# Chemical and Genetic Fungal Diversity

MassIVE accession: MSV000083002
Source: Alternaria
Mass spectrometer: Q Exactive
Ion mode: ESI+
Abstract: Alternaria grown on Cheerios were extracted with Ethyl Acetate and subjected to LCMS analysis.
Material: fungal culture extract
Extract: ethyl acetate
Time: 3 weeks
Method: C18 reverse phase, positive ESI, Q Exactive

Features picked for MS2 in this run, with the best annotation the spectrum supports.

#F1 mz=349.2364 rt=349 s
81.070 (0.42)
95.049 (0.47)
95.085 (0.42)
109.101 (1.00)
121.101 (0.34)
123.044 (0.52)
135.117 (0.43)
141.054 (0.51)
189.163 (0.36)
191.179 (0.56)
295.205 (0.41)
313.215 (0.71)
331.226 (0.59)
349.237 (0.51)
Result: C21H33O4+; most likely C21H32O4 as [M+H]+. No structure assigned. Likely class: Prenol lipids.
Assigned peaks: 349.237 = precursor | 331.226 = C21H31O3+ | 313.215 = C21H29O2+ | 295.205 = C21H27O+ | 191.179 = C14H23+ | 189.163 = C14H21+ | 141.054 = C7H9O3+ | 135.117 = C10H15+ | 123.044 = C7H7O2+ | 109.101 = C8H13+ | 95.085 = C7H11+ | 95.049 = C6H7O+ | 81.070 = C6H9+

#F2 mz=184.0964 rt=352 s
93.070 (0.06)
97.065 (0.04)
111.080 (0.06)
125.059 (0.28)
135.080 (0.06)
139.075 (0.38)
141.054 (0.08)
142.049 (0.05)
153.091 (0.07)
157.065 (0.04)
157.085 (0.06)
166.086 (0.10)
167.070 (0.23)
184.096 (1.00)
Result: The ion is C9H14NO3+.
Assigned peaks: 184.096 = precursor | 167.070 = C9H11O3+ | 166.086 = C9H12NO2+ | 157.085 = C8H13O3+ | 142.049 = C6H8NO3+ | 141.054 = C7H9O3+ | 139.075 = C8H11O2+ | 125.059 = C7H9O2+ | 111.080 = C7H11O+ | 97.065 = C6H9O+ | 93.070 = C7H9+

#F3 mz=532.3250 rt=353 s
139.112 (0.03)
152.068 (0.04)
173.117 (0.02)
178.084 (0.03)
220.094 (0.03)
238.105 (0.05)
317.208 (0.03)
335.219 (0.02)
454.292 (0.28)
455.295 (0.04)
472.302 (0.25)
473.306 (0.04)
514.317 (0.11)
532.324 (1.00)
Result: C28H47NNaO7+; most likely C28H47NO7 as [M+Na]+. No structure assigned.
Assigned peaks: 532.324 = precursor | 472.302 = C26H43NNaO5+ | 454.292 = C26H41NNaO4+ | 335.219 = C18H32NaO4+ | 317.208 = C18H30NaO3+ | 238.105 = C10H17NNaO4+ | 220.094 = C10H15NNaO3+ | 178.084 = C8H13NNaO2+ | 173.117 = C9H17O3+ | 152.068 = C6H11NNaO2+ | 139.112 = C9H15O+

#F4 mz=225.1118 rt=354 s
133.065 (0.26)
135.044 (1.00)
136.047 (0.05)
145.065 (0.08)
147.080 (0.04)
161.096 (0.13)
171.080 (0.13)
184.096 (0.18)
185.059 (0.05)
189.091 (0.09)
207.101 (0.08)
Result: C12H17O4+; most likely C12H16O4 as [M+H]+. No structure assigned.
Assigned peaks: 207.101 = C12H15O3+ | 189.091 = C12H13O2+ | 171.080 = C12H11O+ | 161.096 = C11H13O+ | 145.065 = C10H9O+ | 135.044 = C8H7O2+ | 133.065 = C9H9O+
Candidates for C12H16O4 [M+H]+, with the chance of each: 1-(1,3-Dihydro-4-hydroxy-1-isobenzofuran, CC(O)C(O)CC1OCc2c(O)cccc21, p=16% | Vaccinol L, CC(O)C(O)CCc1cccc(O)c1C=O, p=12% | Xylarinol B, CC(O)C1CC(O)c2cccc(O)c2CO1, p=6% | none of these, p=66%

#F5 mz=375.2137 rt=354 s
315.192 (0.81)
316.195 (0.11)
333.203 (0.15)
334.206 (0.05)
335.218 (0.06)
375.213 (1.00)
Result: C20H32NaO5+; most likely C20H32O5 as [M+Na]+. No structure assigned.
Assigned peaks: 375.213 = precursor | 333.203 = C18H30NaO4+ | 315.192 = C18H28NaO3+
Candidates for C20H32O5 [M+Na]+, with the chance of each: CC(=O)OC1CCC2C3C(O)CC4CC(O)OCC4(C)C3CCC12C, p=16% | CC(=O)OC1C(O)C2C(C)(C)CCCC2(C)C2C(=O)CC(C)OC12C, p=7% | none of these, p=77%

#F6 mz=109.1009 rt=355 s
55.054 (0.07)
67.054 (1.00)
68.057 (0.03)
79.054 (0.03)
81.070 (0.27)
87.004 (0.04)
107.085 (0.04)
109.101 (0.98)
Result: The ion is C8H13+.
Assigned peaks: 109.101 = precursor | 81.070 = C6H9+ | 67.054 = C5H7+ | 55.054 = C4H7+

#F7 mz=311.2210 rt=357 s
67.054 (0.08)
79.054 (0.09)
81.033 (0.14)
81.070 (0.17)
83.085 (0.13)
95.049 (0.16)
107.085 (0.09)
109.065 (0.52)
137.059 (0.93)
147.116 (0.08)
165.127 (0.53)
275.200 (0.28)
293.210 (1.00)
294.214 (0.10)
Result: The ion is C18H31O4+.
Assigned peaks: 293.210 = C18H29O3+ | 275.200 = C18H27O2+ | 165.127 = C11H17O+ | 147.116 = C11H15+ | 137.059 = C8H9O2+ | 109.065 = C7H9O+ | 107.085 = C8H11+ | 95.049 = C6H7O+ | 83.085 = C6H11+ | 81.070 = C6H9+ | 81.033 = C5H5O+ | 79.054 = C6H7+ | 67.054 = C5H7+

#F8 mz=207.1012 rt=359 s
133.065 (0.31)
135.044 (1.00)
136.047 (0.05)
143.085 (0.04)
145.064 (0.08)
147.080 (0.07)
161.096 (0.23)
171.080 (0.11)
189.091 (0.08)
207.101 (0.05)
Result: The ion is C12H15O3+.
Assigned peaks: 207.101 = precursor | 189.091 = C12H13O2+ | 171.080 = C12H11O+ | 161.096 = C11H13O+ | 147.080 = C10H11O+ | 145.064 = C10H9O+ | 143.085 = C11H11+ | 135.044 = C8H7O2+ | 133.065 = C9H9O+
Candidates for C12H16O4 [M+H-H2O]+, with the chance of each: 1-(1,3-Dihydro-4-hydroxy-1-isobenzofuran, CC(O)C(O)CC1OCc2c(O)cccc21, p=10% | none of these, p=90%

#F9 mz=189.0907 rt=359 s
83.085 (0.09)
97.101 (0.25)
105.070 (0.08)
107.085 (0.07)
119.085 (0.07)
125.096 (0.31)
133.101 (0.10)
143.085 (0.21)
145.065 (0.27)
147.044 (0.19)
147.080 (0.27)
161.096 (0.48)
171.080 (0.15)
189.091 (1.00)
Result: The ion is C12H13O2+. Possibly formed in the source.
Assigned peaks: 189.091 = precursor | 171.080 = C12H11O+ | 161.096 = C11H13O+ | 147.080 = C10H11O+ | 147.044 = C9H7O2+ | 145.065 = C10H9O+ | 143.085 = C11H11+ | 133.101 = C10H13+ | 119.085 = C9H11+ | 107.085 = C8H11+ | 105.070 = C8H9+

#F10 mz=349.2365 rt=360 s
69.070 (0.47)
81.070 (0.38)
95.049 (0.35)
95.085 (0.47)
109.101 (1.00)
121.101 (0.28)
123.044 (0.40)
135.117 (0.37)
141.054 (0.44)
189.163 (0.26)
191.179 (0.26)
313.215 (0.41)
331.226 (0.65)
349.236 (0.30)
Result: C21H33O4+; most likely C21H32O4 as [M+H]+. No structure assigned. Likely class: Prenol lipids.
Assigned peaks: 349.236 = precursor | 331.226 = C21H31O3+ | 313.215 = C21H29O2+ | 191.179 = C14H23+ | 189.163 = C14H21+ | 141.054 = C7H9O3+ | 135.117 = C10H15+ | 123.044 = C7H7O2+ | 109.101 = C8H13+ | 95.085 = C7H11+ | 95.049 = C6H7O+ | 81.070 = C6H9+ | 69.070 = C5H9+

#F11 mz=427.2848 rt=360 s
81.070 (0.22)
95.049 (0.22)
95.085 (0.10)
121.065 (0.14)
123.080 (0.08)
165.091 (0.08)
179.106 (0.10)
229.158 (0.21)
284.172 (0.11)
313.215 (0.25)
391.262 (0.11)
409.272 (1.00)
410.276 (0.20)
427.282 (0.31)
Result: The ion is C27H39O4+.
Assigned peaks: 427.282 = precursor | 409.272 = C27H37O3+ | 391.262 = C27H35O2+ | 313.215 = C21H29O2+ | 229.158 = C16H21O+ | 179.106 = C11H15O2+ | 165.091 = C10H13O2+ | 123.080 = C8H11O+ | 121.065 = C8H9O+ | 95.085 = C7H11+ | 95.049 = C6H7O+ | 81.070 = C6H9+

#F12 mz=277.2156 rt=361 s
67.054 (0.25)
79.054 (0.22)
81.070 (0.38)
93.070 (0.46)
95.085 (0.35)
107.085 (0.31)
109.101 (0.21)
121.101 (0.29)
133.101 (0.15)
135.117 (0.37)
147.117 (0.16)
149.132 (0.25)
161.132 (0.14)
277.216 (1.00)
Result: The ion is C18H29O2+.
Assigned peaks: 277.216 = precursor | 161.132 = C12H17+ | 149.132 = C11H17+ | 147.117 = C11H15+ | 135.117 = C10H15+ | 133.101 = C10H13+ | 109.101 = C8H13+ | 107.085 = C8H11+ | 95.085 = C7H11+ | 93.070 = C7H9+ | 81.070 = C6H9+ | 79.054 = C6H7+ | 67.054 = C5H7+
